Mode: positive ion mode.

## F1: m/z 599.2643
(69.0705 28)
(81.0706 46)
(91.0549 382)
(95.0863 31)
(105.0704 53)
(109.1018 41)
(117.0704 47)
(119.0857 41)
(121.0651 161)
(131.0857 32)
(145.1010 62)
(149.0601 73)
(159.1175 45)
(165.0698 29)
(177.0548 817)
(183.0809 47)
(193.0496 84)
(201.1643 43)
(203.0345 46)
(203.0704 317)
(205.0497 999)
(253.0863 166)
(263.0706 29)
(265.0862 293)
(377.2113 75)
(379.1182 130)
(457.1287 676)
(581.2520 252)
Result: Best formula C36H38O8 as [M+H]+; not identified further. CE 27.5.
Annotated peaks: 81.0706 = C6H9+; 91.0549 = C7H7+; 105.0704 = C8H9+; 109.1018 = C8H13+; 117.0704 = C9H9+; 119.0857 = C9H11+; 121.0651 = C8H9O+; 145.1010 = C11H13+; 149.0601 = C9H9O2+; 159.1175 = C12H15+; 177.0548 = C10H9O3+; 183.0809 = C13H11O+; 193.0496 = C10H9O4+; 201.1643 = C15H21+; 203.0345 = C11H7O4+; 203.0704 = C12H11O3+; 205.0497 = C11H9O4+; 253.0863 = C16H13O3+; 265.0862 = C17H13O3+; 377.2113 = C25H29O3+; 379.1182 = C22H19O6+; 457.1287 = C27H21O7+

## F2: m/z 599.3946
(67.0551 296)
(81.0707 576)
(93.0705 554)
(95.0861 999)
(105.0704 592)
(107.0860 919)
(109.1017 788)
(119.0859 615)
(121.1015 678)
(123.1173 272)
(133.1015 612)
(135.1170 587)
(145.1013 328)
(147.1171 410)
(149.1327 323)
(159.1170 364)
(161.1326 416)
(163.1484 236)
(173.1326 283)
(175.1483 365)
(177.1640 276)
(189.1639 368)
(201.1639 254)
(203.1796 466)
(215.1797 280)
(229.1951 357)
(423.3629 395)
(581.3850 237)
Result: Ion formula C36H55O7+; adduct and structure open. Estimated probability 1.00. CE 27.5.
Annotated peaks: 67.0551 = C5H7+; 81.0707 = C6H9+; 93.0705 = C7H9+; 95.0861 = C7H11+; 105.0704 = C8H9+; 107.0860 = C8H11+; 109.1017 = C8H13+; 119.0859 = C9H11+; 121.1015 = C9H13+; 123.1173 = C9H15+; 133.1015 = C10H13+; 135.1170 = C10H15+; 145.1013 = C11H13+; 147.1171 = C11H15+; 149.1327 = C11H17+; 159.1170 = C12H15+; 161.1326 = C12H17+; 163.1484 = C12H19+; 173.1326 = C13H17+; 175.1483 = C13H19+; 177.1640 = C13H21+; 189.1639 = C14H21+; 201.1639 = C15H21+; 203.1796 = C15H23+; 215.1797 = C16H23+; 229.1951 = C17H25+; 423.3629 = C30H47O+; 581.3850 = C36H53O6+ (loss of H2O)

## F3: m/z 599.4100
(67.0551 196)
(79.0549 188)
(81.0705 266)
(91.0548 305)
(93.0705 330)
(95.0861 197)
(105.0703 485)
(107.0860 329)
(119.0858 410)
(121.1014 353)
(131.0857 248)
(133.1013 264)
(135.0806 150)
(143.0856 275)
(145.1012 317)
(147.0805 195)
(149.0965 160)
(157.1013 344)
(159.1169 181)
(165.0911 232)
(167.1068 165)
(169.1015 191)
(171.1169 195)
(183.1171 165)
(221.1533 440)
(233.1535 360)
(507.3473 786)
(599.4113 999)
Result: Ion formula C40H55O4+; adduct and structure open. Estimated probability 0.96. CE 27.5.
Annotated peaks: 67.0551 = C5H7+; 79.0549 = C6H7+; 81.0705 = C6H9+; 91.0548 = C7H7+; 93.0705 = C7H9+; 95.0861 = C7H11+; 105.0703 = C8H9+; 107.0860 = C8H11+; 119.0858 = C9H11+; 121.1014 = C9H13+; 131.0857 = C10H11+; 133.1013 = C10H13+; 135.0806 = C9H11O+; 143.0856 = C11H11+; 145.1012 = C11H13+; 147.0805 = C10H11O+; 149.0965 = C10H13O+; 157.1013 = C12H13+; 159.1169 = C12H15+; 165.0911 = C10H13O2+; 167.1068 = C10H15O2+; 169.1015 = C13H13+; 171.1169 = C13H15+; 183.1171 = C14H15+; 221.1533 = C14H21O2+; 233.1535 = C15H21O2+; 507.3473 = C33H47O4+ (loss of C7H8); 599.4113 = C40H55O4+ precursor

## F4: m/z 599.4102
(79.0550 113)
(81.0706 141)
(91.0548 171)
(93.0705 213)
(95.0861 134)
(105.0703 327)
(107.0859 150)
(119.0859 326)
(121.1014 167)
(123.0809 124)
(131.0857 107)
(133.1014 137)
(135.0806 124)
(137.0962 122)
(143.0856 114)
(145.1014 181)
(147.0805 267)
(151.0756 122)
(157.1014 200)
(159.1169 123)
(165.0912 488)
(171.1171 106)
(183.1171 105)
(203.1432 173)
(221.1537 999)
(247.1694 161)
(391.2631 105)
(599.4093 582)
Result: Ion formula C40H55O4+; adduct and structure open. Estimated probability 0.96. CE 27.5.
Annotated peaks: 79.0550 = C6H7+; 81.0706 = C6H9+; 91.0548 = C7H7+; 93.0705 = C7H9+; 95.0861 = C7H11+; 105.0703 = C8H9+; 107.0859 = C8H11+; 119.0859 = C9H11+; 121.1014 = C9H13+; 123.0809 = C8H11O+; 131.0857 = C10H11+; 133.1014 = C10H13+; 135.0806 = C9H11O+; 137.0962 = C9H13O+; 143.0856 = C11H11+; 145.1014 = C11H13+; 147.0805 = C10H11O+; 151.0756 = C9H11O2+; 157.1014 = C12H13+; 159.1169 = C12H15+; 165.0912 = C10H13O2+; 171.1171 = C13H15+; 183.1171 = C14H15+; 203.1432 = C14H19O+; 221.1537 = C14H21O2+; 247.1694 = C16H23O2+; 391.2631 = C27H35O2+; 599.4093 = C40H55O4+ precursor

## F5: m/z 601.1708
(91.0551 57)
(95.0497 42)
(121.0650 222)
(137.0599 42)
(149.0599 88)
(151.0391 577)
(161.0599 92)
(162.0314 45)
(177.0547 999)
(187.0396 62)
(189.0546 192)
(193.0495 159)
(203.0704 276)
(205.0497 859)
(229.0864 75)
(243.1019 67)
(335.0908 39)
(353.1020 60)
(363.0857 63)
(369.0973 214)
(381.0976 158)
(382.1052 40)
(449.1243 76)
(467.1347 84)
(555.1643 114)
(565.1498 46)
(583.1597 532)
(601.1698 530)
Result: Likely formula C33H28O11 ([M+H]+, ion C33H29O11+). Estimated probability 0.84. CE 27.5.
Annotated peaks: 91.0551 = C7H7+; 95.0497 = C6H7O+; 121.0650 = C8H9O+; 137.0599 = C8H9O2+; 149.0599 = C9H9O2+; 151.0391 = C8H7O3+; 161.0599 = C10H9O2+; 177.0547 = C10H9O3+; 187.0396 = C11H7O3+; 189.0546 = C11H9O3+; 193.0495 = C10H9O4+; 203.0704 = C12H11O3+; 205.0497 = C11H9O4+; 229.0864 = C14H13O3+; 243.1019 = C15H15O3+; 353.1020 = C20H17O6+; 369.0973 = C20H17O7+; 381.0976 = C21H17O7+; 449.1243 = C25H21O8+; 467.1347 = C25H23O9+; 555.1643 = C32H27O9+ (loss of CH2O2); 565.1498 = C33H25O9+ (loss of 2 H2O); 583.1597 = C33H27O10+ (loss of H2O); 601.1698 = C33H29O11+ precursor

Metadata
Organism listed for the study: Amorpha fruticosa
Instrument: Q Exactive
Dataset: Reference metabolome of Amorpha fruticosa, several tissues, redundant spectra removed
